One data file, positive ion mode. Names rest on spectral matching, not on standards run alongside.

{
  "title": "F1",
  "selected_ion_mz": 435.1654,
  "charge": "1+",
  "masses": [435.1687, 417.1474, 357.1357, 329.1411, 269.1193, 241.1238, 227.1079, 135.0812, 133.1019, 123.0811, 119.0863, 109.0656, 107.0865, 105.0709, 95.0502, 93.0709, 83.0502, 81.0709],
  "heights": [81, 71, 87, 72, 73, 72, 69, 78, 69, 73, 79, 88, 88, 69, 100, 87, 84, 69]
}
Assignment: C22H27O9+; most likely C22H26O9 as [M+H]+. No structure assigned. Estimated probability 0.92. Retention 378 s.
Peak assignments: 435.1687 = C22H27O9+ precursor; 357.1357 = C20H21O6+ (C2H6O3 lost); 329.1411 = C19H21O5+; 269.1193 = C17H17O3+; 241.1238 = C16H17O2+; 227.1079 = C15H15O2+; 119.0863 = C9H11+; 109.0656 = C7H9O+; 107.0865 = C8H11+; 105.0709 = C8H9+; 95.0502 = C6H7O+; 93.0709 = C7H9+; 83.0502 = C5H7O+; 81.0709 = C6H9+

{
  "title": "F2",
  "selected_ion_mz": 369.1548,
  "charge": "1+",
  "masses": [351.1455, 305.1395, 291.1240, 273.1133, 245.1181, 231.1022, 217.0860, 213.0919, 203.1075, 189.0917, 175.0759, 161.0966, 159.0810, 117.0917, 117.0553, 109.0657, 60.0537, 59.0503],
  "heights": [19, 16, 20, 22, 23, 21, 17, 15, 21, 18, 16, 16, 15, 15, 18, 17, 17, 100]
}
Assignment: C18H25O8+; most likely C18H24O8 as [M+H]+. No structure assigned. Estimated probability 0.91. Retention 378 s.
Peak assignments: 351.1455 = C18H23O7+ (H2O lost); 291.1240 = C16H19O5+ (C2H6O3 lost); 273.1133 = C16H17O4+ (C2H8O4 lost); 245.1181 = C15H17O3+; 203.1075 = C13H15O2+; 189.0917 = C12H13O2+; 175.0759 = C11H11O2+; 161.0966 = C11H13O+; 159.0810 = C11H11O+; 117.0917 = C6H13O2+; 117.0553 = C5H9O3+; 109.0657 = C7H9O+; 59.0503 = C3H7O+

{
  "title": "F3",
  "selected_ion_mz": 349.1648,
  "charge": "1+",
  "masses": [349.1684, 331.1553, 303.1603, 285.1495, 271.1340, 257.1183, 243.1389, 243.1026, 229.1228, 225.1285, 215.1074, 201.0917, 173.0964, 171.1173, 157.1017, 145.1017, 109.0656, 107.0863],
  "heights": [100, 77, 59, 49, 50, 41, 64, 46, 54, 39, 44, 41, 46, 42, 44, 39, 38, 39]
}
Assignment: Composition C19H25O6+; not identified further. Estimated probability 1.00. Retention 395 s.
Peak assignments: 349.1684 = C19H25O6+ precursor; 331.1553 = C19H23O5+ (H2O lost); 303.1603 = C18H23O4+ (CH2O2 lost); 271.1340 = C17H19O3+ (C2H6O3 lost); 257.1183 = C16H17O3+ (C3H8O3 lost); 243.1389 = C16H19O2+; 243.1026 = C15H15O3+; 225.1285 = C16H17O+; 215.1074 = C14H15O2+; 201.0917 = C13H13O2+; 173.0964 = C12H13O+; 171.1173 = C13H15+; 157.1017 = C12H13+; 109.0656 = C7H9O+; 107.0863 = C8H11+

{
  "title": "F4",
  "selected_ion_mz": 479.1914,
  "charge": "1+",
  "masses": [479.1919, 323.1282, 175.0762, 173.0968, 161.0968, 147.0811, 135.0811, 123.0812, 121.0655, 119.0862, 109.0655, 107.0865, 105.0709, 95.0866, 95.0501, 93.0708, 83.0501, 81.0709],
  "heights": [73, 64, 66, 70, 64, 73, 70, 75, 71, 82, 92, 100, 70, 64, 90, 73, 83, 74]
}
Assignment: C24H31O10+; most likely C24H30O10 as [M+H]+. No structure assigned. Estimated probability 0.92. Retention 396 s.
Peak assignments: 479.1919 = C24H31O10+ precursor; 175.0762 = C11H11O2+; 173.0968 = C12H13O+; 161.0968 = C11H13O+; 147.0811 = C10H11O+; 121.0655 = C8H9O+; 119.0862 = C9H11+; 109.0655 = C7H9O+; 107.0865 = C8H11+; 105.0709 = C8H9+; 95.0866 = C7H11+; 95.0501 = C6H7O+; 93.0708 = C7H9+; 83.0501 = C5H7O+; 81.0709 = C6H9+

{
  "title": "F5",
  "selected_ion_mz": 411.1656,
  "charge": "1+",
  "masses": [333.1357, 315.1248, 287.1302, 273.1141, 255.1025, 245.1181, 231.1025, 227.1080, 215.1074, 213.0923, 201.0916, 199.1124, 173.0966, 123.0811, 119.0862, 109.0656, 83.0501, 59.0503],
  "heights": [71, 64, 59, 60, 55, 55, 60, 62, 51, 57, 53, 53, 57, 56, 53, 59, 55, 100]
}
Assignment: C20H27O9+; most likely C20H26O9 as [M+H]+. No structure assigned. Estimated probability 0.94. Retention 381 s.
Peak assignments: 333.1357 = C18H21O6+ (C2H6O3 lost); 315.1248 = C18H19O5+ (C2H8O4 lost); 287.1302 = C17H19O4+; 273.1141 = C16H17O4+; 245.1181 = C15H17O3+; 231.1025 = C14H15O3+; 227.1080 = C15H15O2+; 215.1074 = C14H15O2+; 213.0923 = C14H13O2+; 201.0916 = C13H13O2+; 199.1124 = C14H15O+; 173.0966 = C12H13O+; 119.0862 = C9H11+; 109.0656 = C7H9O+; 83.0501 = C5H7O+; 59.0503 = C3H7O+

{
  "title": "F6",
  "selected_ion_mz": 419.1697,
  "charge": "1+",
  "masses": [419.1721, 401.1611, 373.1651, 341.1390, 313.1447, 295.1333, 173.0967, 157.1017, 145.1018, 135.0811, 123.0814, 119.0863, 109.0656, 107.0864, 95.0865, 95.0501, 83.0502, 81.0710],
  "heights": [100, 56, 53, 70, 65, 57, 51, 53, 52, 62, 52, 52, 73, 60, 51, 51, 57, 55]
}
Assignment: Composition C22H27O8+; not identified further. Estimated probability 1.00. Retention 388 s.
Peak assignments: 419.1721 = C22H27O8+ precursor; 313.1447 = C19H21O4+; 173.0967 = C12H13O+; 157.1017 = C12H13+; 119.0863 = C9H11+; 109.0656 = C7H9O+; 107.0864 = C8H11+; 95.0865 = C7H11+; 95.0501 = C6H7O+; 83.0502 = C5H7O+; 81.0710 = C6H9+

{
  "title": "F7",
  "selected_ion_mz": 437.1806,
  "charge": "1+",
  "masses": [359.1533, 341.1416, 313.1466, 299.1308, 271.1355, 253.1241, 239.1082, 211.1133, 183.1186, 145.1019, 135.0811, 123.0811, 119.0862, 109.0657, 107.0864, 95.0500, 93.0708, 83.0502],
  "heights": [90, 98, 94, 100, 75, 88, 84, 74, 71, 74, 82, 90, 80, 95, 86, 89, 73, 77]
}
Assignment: C22H29O9+; most likely C22H28O9 as [M+H]+. No structure assigned. Estimated probability 0.83. Retention 400 s.
Peak assignments: 341.1416 = C20H21O5+ (C2H8O4 lost); 313.1466 = C19H21O4+; 299.1308 = C18H19O4+; 271.1355 = C17H19O3+; 253.1241 = C17H17O2+; 239.1082 = C16H15O2+; 211.1133 = C15H15O+; 183.1186 = C14H15+; 119.0862 = C9H11+; 109.0657 = C7H9O+; 107.0864 = C8H11+; 95.0500 = C6H7O+; 93.0708 = C7H9+; 83.0502 = C5H7O+

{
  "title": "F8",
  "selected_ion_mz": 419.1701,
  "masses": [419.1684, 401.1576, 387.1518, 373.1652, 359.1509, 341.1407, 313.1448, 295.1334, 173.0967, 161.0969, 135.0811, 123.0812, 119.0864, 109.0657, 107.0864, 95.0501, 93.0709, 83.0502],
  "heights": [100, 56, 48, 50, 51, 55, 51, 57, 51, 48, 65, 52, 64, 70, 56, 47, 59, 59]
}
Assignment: Not annotated. Retention 400 s.

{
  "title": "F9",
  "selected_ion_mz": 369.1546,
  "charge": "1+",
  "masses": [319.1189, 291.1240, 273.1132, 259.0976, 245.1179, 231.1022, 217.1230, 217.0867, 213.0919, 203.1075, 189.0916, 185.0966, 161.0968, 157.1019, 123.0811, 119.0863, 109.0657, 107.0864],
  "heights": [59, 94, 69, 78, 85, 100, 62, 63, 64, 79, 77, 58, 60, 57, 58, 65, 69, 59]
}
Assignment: C18H25O8+; most likely C18H24O8 as [M+H]+. No structure assigned. Estimated probability 0.97. Retention 420 s.
Peak assignments: 291.1240 = C16H19O5+ (C2H6O3 lost); 273.1132 = C16H17O4+ (C2H8O4 lost); 259.0976 = C15H15O4+; 231.1022 = C14H15O3+; 217.1230 = C14H17O2+; 217.0867 = C13H13O3+; 203.1075 = C13H15O2+; 189.0916 = C12H13O2+; 185.0966 = C13H13O+; 161.0968 = C11H13O+; 157.1019 = C12H13+; 119.0863 = C9H11+; 109.0657 = C7H9O+; 107.0864 = C8H11+

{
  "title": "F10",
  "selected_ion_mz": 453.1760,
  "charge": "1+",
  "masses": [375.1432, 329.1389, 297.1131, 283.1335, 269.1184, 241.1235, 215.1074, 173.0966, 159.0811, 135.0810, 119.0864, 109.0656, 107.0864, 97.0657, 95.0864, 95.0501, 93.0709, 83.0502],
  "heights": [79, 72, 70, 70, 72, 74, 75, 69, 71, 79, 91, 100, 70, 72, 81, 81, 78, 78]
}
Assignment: C22H29O10+; most likely C22H28O10 as [M+H]+. No structure assigned. Estimated probability 0.97. Retention 407 s.
Peak assignments: 269.1184 = C17H17O3+; 241.1235 = C16H17O2+; 215.1074 = C14H15O2+; 173.0966 = C12H13O+; 159.0811 = C11H11O+; 119.0864 = C9H11+; 109.0656 = C7H9O+; 107.0864 = C8H11+; 97.0657 = C6H9O+; 95.0864 = C7H11+; 95.0501 = C6H7O+; 93.0709 = C7H9+; 83.0502 = C5H7O+

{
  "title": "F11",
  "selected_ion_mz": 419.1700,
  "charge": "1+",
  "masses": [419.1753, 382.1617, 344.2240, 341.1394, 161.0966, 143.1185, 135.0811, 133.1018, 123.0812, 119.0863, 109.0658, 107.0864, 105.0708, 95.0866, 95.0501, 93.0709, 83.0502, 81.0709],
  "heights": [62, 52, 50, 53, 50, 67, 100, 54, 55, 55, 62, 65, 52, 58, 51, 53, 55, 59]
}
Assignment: Composition C22H27O8+; not identified further. Estimated probability 1.00. Retention 416 s.
Peak assignments: 419.1753 = C22H27O8+ precursor; 161.0966 = C11H13O+; 119.0863 = C9H11+; 109.0658 = C7H9O+; 107.0864 = C8H11+; 105.0708 = C8H9+; 95.0866 = C7H11+; 95.0501 = C6H7O+; 93.0709 = C7H9+; 83.0502 = C5H7O+; 81.0709 = C6H9+

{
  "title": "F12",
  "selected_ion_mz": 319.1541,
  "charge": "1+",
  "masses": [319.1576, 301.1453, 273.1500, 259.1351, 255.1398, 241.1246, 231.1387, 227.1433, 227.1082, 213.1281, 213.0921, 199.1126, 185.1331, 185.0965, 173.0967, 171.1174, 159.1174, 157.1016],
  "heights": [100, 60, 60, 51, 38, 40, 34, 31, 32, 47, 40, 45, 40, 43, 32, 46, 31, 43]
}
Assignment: Composition C18H23O5+; not identified further. Estimated probability 1.00. Retention 403 s.
Peak assignments: 319.1576 = C18H23O5+ precursor; 301.1453 = C18H21O4+ (H2O lost); 273.1500 = C17H21O3+ (CH2O2 lost); 259.1351 = C16H19O3+ (C2H4O2 lost); 255.1398 = C17H19O2+ (CH2O2 + H2O lost); 241.1246 = C16H17O2+ (C2H6O3 lost); 231.1387 = C15H19O2+ (C3H4O3 lost); 227.1082 = C15H15O2+ (C3H8O3 lost); 213.1281 = C15H17O+; 213.0921 = C14H13O2+; 199.1126 = C14H15O+; 185.1331 = C14H17+; 185.0965 = C13H13O+; 173.0967 = C12H13O+; 171.1174 = C13H15+; 159.1174 = C12H15+; 157.1016 = C12H13+

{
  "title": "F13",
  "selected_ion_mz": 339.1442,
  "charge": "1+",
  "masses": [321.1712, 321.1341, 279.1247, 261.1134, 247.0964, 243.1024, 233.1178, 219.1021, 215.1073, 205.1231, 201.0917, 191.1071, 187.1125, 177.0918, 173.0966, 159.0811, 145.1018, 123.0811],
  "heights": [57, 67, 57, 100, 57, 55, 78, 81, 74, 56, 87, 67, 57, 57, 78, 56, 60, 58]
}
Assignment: Composition C17H23O7+; not identified further. Estimated probability 1.00. Retention 403 s.
Peak assignments: 279.1247 = C15H19O5+ (C2H4O2 lost); 261.1134 = C15H17O4+ (C2H6O3 lost); 243.1024 = C15H15O3+ (C2H8O4 lost); 215.1073 = C14H15O2+; 205.1231 = C13H17O2+; 201.0917 = C13H13O2+; 191.1071 = C12H15O2+; 187.1125 = C13H15O+; 177.0918 = C11H13O2+; 173.0966 = C12H13O+; 159.0811 = C11H11O+

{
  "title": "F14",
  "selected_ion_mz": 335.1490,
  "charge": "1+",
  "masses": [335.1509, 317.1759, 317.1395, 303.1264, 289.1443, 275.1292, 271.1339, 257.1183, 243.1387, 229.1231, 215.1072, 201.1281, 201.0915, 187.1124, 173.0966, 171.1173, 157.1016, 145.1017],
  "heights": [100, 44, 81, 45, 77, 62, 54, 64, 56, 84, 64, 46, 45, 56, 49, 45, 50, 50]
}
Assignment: Composition C18H23O6+; not identified further. Estimated probability 1.00. Retention 411 s.
Peak assignments: 335.1509 = C18H23O6+ precursor; 275.1292 = C16H19O4+ (C2H4O2 lost); 271.1339 = C17H19O3+ (CH2O2 + H2O lost); 257.1183 = C16H17O3+ (C2H6O3 lost); 229.1231 = C15H17O2+; 215.1072 = C14H15O2+; 201.1281 = C14H17O+; 201.0915 = C13H13O2+; 187.1124 = C13H15O+; 173.0966 = C12H13O+; 171.1173 = C13H15+; 157.1016 = C12H13+

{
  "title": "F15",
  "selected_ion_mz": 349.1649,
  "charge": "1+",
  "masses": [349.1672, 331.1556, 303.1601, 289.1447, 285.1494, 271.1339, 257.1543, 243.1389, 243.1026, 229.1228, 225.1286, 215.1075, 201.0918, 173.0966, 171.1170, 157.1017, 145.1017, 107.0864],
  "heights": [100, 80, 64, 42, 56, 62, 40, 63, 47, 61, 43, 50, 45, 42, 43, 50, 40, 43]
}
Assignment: Composition C19H25O6+; not identified further. Estimated probability 1.00. Retention 409 s.
Peak assignments: 349.1672 = C19H25O6+ precursor; 331.1556 = C19H23O5+ (H2O lost); 289.1447 = C17H21O4+ (C2H4O2 lost); 271.1339 = C17H19O3+ (C2H6O3 lost); 243.1389 = C16H19O2+; 243.1026 = C15H15O3+; 225.1286 = C16H17O+; 215.1075 = C14H15O2+; 201.0918 = C13H13O2+; 173.0966 = C12H13O+; 157.1017 = C12H13+; 107.0864 = C8H11+

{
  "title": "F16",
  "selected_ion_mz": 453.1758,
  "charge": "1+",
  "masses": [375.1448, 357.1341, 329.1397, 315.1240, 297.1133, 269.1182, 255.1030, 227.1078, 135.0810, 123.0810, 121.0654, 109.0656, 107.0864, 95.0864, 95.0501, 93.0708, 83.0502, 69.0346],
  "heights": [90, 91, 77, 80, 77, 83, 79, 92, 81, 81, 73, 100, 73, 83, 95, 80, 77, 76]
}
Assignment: C22H29O10+; most likely C22H28O10 as [M+H]+. No structure assigned. Estimated probability 0.96. Retention 396 s.
Peak assignments: 329.1397 = C19H21O5+; 315.1240 = C18H19O5+; 269.1182 = C17H17O3+; 255.1030 = C16H15O3+; 227.1078 = C15H15O2+; 121.0654 = C8H9O+; 109.0656 = C7H9O+; 107.0864 = C8H11+; 95.0864 = C7H11+; 95.0501 = C6H7O+; 93.0708 = C7H9+; 83.0502 = C5H7O+; 69.0346 = C4H5O+

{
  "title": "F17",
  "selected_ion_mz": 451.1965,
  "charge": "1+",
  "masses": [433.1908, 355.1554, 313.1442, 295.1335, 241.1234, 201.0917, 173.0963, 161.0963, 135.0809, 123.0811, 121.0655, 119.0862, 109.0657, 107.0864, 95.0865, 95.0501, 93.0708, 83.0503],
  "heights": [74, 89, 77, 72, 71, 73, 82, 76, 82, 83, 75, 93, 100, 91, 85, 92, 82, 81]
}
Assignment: Composition C23H31O9+; not identified further. Estimated probability 1.00. Retention 419 s.
Peak assignments: 355.1554 = C21H23O5+ (C2H8O4 lost); 241.1234 = C16H17O2+; 201.0917 = C13H13O2+; 173.0963 = C12H13O+; 161.0963 = C11H13O+; 121.0655 = C8H9O+; 119.0862 = C9H11+; 109.0657 = C7H9O+; 107.0864 = C8H11+; 95.0865 = C7H11+; 95.0501 = C6H7O+; 93.0708 = C7H9+; 83.0503 = C5H7O+

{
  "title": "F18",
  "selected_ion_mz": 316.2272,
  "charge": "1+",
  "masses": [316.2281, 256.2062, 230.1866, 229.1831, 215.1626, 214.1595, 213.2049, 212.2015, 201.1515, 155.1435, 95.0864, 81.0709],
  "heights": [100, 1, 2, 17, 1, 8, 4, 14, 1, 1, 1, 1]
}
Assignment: Composition C20H30NO2+; not identified further. Estimated probability 0.99. Retention 397 s.
Peak assignments: 316.2281 = C20H30NO2+ precursor; 229.1831 = C16H23N+•; 212.2015 = C13H26NO+; 155.1435 = C10H19O+

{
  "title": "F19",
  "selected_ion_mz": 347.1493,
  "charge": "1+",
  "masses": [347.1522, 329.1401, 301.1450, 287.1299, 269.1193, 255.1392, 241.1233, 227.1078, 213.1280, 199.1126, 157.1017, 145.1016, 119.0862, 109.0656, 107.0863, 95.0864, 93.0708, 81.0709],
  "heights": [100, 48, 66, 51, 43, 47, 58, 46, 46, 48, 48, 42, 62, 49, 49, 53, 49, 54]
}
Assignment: C19H23O6+; most likely C19H22O6 as [M+H]+. No structure assigned. Estimated probability 0.93. Retention 387 s.
Peak assignments: 347.1522 = C19H23O6+ precursor; 329.1401 = C19H21O5+ (H2O lost); 301.1450 = C18H21O4+ (CH2O2 lost); 287.1299 = C17H19O4+ (C2H4O2 lost); 269.1193 = C17H17O3+ (C2H6O3 lost); 255.1392 = C17H19O2+ (C2H4O4 lost); 241.1233 = C16H17O2+; 227.1078 = C15H15O2+; 213.1280 = C15H17O+; 199.1126 = C14H15O+; 157.1017 = C12H13+; 119.0862 = C9H11+; 109.0656 = C7H9O+; 107.0863 = C8H11+; 95.0864 = C7H11+; 93.0708 = C7H9+; 81.0709 = C6H9+

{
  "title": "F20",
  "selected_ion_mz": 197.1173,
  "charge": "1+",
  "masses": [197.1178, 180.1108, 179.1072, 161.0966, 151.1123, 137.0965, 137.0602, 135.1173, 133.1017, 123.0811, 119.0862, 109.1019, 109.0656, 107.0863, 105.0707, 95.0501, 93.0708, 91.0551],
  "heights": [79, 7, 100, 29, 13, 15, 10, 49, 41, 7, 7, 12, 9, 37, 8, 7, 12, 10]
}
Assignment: Level 2: Loliolide | C11H16O3 | [M+H]+ | C1C(O)CC(C)(C)C2=CC(=O)OC12C. Retention 376 s.
Peak assignments: 197.1178 = C11H17O3+ precursor; 179.1072 = C11H15O2+ (H2O lost); 161.0966 = C11H13O+ (2 H2O lost); 151.1123 = C10H15O+ (CH2O2 lost); 137.0965 = C9H13O+ (C2H4O2 lost); 137.0602 = C8H9O2+ (C3H8O lost); 135.1173 = C10H15+ (CH2O3 lost); 119.0862 = C9H11+ (C2H6O3 lost); 109.1019 = C8H13+ (C3H4O3 lost); 109.0656 = C7H9O+ (C4H8O2 lost); 107.0863 = C8H11+ (C3H6O3 lost); 105.0707 = C8H9+ (C3H8O3 lost); 95.0501 = C6H7O+; 93.0708 = C7H9+; 91.0551 = C7H7+

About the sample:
Source given for the study: environmental samples
Study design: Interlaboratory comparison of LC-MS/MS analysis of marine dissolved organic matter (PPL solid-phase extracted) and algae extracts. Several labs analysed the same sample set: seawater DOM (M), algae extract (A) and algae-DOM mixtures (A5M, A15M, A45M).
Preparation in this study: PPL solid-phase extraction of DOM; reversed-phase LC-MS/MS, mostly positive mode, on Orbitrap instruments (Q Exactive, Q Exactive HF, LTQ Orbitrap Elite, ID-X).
Sample: method: laboratory 12; extract: PPL solid-phase extraction; material: algae extract 5% in marine DOM
Study: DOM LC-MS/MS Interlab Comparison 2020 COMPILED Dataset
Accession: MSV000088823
